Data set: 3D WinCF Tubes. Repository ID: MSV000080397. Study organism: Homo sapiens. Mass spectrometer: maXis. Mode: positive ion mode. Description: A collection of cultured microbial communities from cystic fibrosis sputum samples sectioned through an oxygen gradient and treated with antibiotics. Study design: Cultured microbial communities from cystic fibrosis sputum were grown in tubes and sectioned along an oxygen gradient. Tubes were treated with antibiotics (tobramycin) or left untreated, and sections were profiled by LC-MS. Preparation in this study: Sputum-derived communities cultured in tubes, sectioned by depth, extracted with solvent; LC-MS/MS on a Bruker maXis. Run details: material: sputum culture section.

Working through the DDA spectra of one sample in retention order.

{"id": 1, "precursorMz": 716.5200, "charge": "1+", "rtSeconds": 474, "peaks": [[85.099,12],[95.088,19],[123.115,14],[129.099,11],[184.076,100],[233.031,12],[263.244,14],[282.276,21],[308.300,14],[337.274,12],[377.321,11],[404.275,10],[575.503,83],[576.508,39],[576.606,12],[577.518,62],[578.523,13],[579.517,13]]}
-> The ion is C39H75NO8P+. Likely class: Glycerophospholipids. Confidence 0.98.
Annotated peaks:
m/z 282.276 C18H36NO+
m/z 337.274 C21H37O3+
m/z 377.321 C28H41+
m/z 575.503 C37H67O4+
m/z 577.518 C37H69O4+

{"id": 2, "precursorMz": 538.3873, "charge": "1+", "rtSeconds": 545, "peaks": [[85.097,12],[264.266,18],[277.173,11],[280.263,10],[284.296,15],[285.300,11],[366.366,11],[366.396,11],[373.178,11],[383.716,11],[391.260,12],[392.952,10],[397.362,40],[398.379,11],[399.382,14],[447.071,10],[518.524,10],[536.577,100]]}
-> Lipid: LPE 22:0 (C27H56NO7P, [M+H]+).
Annotated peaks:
m/z 264.266 C18H34N+
m/z 280.263 C18H34NO+
m/z 284.296 C18H38NO+
m/z 391.260 C20H40O5P+
m/z 399.382 C25H51O3+

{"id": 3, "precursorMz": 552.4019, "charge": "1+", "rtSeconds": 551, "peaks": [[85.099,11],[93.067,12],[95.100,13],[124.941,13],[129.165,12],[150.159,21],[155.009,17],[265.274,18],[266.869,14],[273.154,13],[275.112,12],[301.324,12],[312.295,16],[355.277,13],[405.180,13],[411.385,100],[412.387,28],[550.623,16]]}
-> Lipid: LPE 23:0 (C28H58NO7P, [M+H]+). Branching and the place of the chain on the backbone are not determined.
Annotated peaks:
m/z 155.009 C3H8O5P+
m/z 411.385 C26H51O3+
